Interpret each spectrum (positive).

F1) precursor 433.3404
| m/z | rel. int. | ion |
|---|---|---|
| 135.1167 | 6 | C10H15+ |
| 149.1324 | 6 | C11H17+ |
| 215.1792 | 7 | C16H23+ |
| 221.1534 | 7 | C14H21O2+ |
| 247.1689 | 8 | C16H23O2+ |
| 321.2571 | 6 | C24H33+ |
| 339.2675 | 8 | C24H35O+ loss of C2H10N2O2 |
| 357.2780 | 84 | C24H37O2+ loss of C2H8N2O |
| 374.3046 | 100 | C24H40NO2+ loss of C2H5NO |
| 392.3150 | 21 | C24H42NO3+ loss of C2H3N |
What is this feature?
Composition C26H45N2O3+; not identified further. This ion alone may not settle the call. Confidence 0.95. Retention time: 4.9 min.

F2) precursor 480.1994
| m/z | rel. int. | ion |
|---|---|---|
| 95.0856 | 26 | C7H11+ |
| 133.0648 | 65 | C9H9O+ |
| 191.1066 | 34 | C12H15O2+ |
| 253.0856 | 62 | C16H13O3+ |
| 279.1015 | 100 | C18H15O3+ |
| 295.0970 | 25 | C18H15O4+ |
| 301.1802 | 30 | C19H25O3+ |
| 409.1412 | 40 |  |
| 427.1543 | 88 | C27H23O5+ loss of 2 H2O + NH3 |
| 445.1635 | 54 | C27H25O6+ loss of H2O + NH3 |
Best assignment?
C27H30NO7+; most likely C27H26O7 as [M+NH4]+. No structure assigned. Confidence 0.98. Retention time: 4.7 min.

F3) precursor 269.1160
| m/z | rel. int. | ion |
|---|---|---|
| 107.0490 | 4 | C7H7O+ |
| 121.0647 | 10 | C8H9O+ |
| 175.0753 | 100 | C11H11O2+ loss of C6H6O |
| 251.1064 | 59 | C17H15O2+ loss of H2O |
| 269.1169 | 65 | C17H17O3+ (precursor) |
Which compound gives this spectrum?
Composition C17H17O3+; not identified further. Confidence 1.00. Retention time: 4.6 min.

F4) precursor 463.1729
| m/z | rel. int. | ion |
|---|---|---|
| 85.0648 | 20 | C5H9O+ |
| 107.0491 | 26 | C7H7O+ |
| 133.0647 | 99 | C9H9O+ |
| 253.0857 | 100 | C16H13O3+ |
| 261.0905 | 24 | C18H13O2+ |
| 279.1013 | 83 | C18H15O3+ |
| 285.1849 | 21 |  |
| 295.0963 | 36 | C18H15O4+ |
| 409.1429 | 24 | C27H21O4+ loss of 3 H2O |
| 427.1531 | 24 | C27H23O5+ loss of 2 H2O |
What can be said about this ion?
Ion formula probably C27H27O7+. Confidence 0.87. Retention time: 4.6 min.

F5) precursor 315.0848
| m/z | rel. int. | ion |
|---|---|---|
| 163.0389 | 100 | C9H7O3+ |
| 181.0495 | 43 | C9H9O4+ |
| 283.0599 | 9 | C16H11O5+ loss of CH4O |
| 297.0758 | 39 | C17H13O5+ loss of H2O |
| 315.0872 | 8 | C17H15O6+ (precursor) |
What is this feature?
Composition C17H15O6+; not identified further. Confidence 0.99. Retention time: 4.8 min.

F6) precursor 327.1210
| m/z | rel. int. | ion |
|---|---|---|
| 86.0965 | 6 |  |
| 137.0232 | 5 | C7H5O3+ |
| 185.0596 | 6 | C12H9O2+ |
| 218.0920 | 5 |  |
| 255.0651 | 17 | C15H11O4+ loss of C4H8O |
| 267.0649 | 4 | C16H11O4+ loss of C3H8O |
| 281.1169 | 13 | C18H17O3+ loss of CH2O2 |
| 293.0807 | 9 | C18H13O4+ loss of CH6O |
| 309.1113 | 32 | C19H17O4+ loss of H2O |
| 327.1219 | 100 | C19H19O5+ (precursor) |
What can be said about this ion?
Formula only (level 4): ion C19H19O5+; adduct uncertain. Retention time: 4.9 min.

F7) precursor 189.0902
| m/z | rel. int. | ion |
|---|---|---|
| 133.1012 | 6 | C10H13+ loss of C2O2 |
| 143.0854 | 8 | C11H11+ loss of CH2O2 |
| 147.0441 | 33 | C9H7O2+ loss of C3H6 |
| 147.0804 | 80 | C10H11O+ loss of C2H2O |
| 148.0182 | 8 |  |
| 161.0956 | 13 | C11H13O+ loss of CO |
| 164.9844 | 6 |  |
| 166.0294 | 9 |  |
| 171.0803 | 24 | C12H11O+ loss of H2O |
| 189.0907 | 100 | C12H13O2+ (precursor) |
Annotation?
Composition C12H13O2+; not identified further. Confidence 0.99. Retention time: 5.0 min.

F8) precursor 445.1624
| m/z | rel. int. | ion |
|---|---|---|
| 107.0491 | 32 | C7H7O+ |
| 133.0647 | 88 | C9H9O+ |
| 145.0647 | 15 | C10H9O+ |
| 253.0856 | 100 | C16H13O3+ |
| 261.0908 | 23 | C18H13O2+ |
| 279.1012 | 87 | C18H15O3+ |
| 295.0961 | 35 | C18H15O4+ |
| 391.1323 | 19 | C27H19O3+ loss of 3 H2O |
| 409.1431 | 22 | C27H21O4+ loss of 2 H2O |
| 427.1539 | 28 | C27H23O5+ loss of H2O |
Annotation?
C27H25O6+; most likely C27H24O6 as [M+H]+. No structure assigned. Confidence 0.94. Retention time: 4.6 min.

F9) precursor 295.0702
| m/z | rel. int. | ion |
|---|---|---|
| 81.0698 | 4 |  |
| 221.0701 | 7 | C14H9N2O+ loss of C2H2O3 |
| 249.0656 | 44 | C15H9N2O2+ loss of CH2O2 |
| 253.0856 | 31 |  |
| 266.0682 | 53 | C15H10N2O3+• |
| 267.0723 | 22 |  |
| 281.0552 | 100 | C15H9N2O4+ loss of CH2 |
| 295.0695 | 45 | C16H11N2O4+ (precursor) |
Identity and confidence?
Composition C16H11N2O4+; not identified further. Confidence 0.99. Retention time: 4.9 min.

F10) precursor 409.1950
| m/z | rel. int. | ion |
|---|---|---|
| 109.1012 | 3 | C8H13+ |
| 276.1217 | 3 |  |
| 282.1328 | 3 | C14H20NO5+ |
| 325.1389 | 4 | C15H21N2O6+ loss of C5H8O |
| 348.1416 | 4 |  |
| 350.1601 | 3 | C18H24NO6+ loss of C2H5NO |
| 366.1543 | 11 | C18H24NO7+ loss of C2H5N |
| 390.2632 | 4 |  |
| 391.1857 | 47 | C20H27N2O6+ loss of H2O |
| 409.1958 | 100 | C20H29N2O7+ (precursor) |
Annotation?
Ion formula probably C20H29N2O7+. Confidence 0.86. Retention time: 5.0 min.

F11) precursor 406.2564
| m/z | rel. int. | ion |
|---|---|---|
| 100.0756 | 100 | C5H10NO+ |
| 159.0800 | 21 | C11H11O+ |
| 173.0960 | 36 | C12H13O+ |
| 253.1593 | 20 |  |
| 271.1695 | 41 | C18H23O2+ |
| 289.1789 | 26 | C18H25O3+ |
| 342.2428 | 20 | C22H32NO2+ loss of CH2O2 + H2O |
| 370.2375 | 89 | C23H32NO3+ loss of 2 H2O |
| 388.2479 | 87 | C23H34NO4+ loss of H2O |
| 406.2597 | 56 | C23H36NO5+ (precursor) |
Annotation?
Composition C23H36NO5+; not identified further. Confidence 0.99. Retention time: 5.0 min.

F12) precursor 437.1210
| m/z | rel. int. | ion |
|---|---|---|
| 107.0492 | 11 | C7H7O+ |
| 133.0650 | 17 | C9H9O+ |
| 153.0181 | 56 | C7H5O4+ |
| 267.1009 | 13 | C17H15O3+ |
| 287.0545 | 13 | C15H11O6+ |
| 299.0542 | 17 | C16H11O6+ |
| 311.0547 | 16 | C17H11O6+ |
| 311.0920 | 18 | C18H15O5+ |
| 312.0627 | 36 | C17H12O6+• |
| 419.1124 | 100 | C24H19O7+ loss of H2O |
Best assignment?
Composition C24H21O8+; not identified further. Confidence 0.96. Retention time: 4.8 min.

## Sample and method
Source: Ovis aries
Mass spectrometer: Q Exactive
Extract: 50% methanol
Method: LC-MS/MS, Q Exactive, DDA
Material: feces
Dataset: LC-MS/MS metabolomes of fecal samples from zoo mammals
Tags: Feces
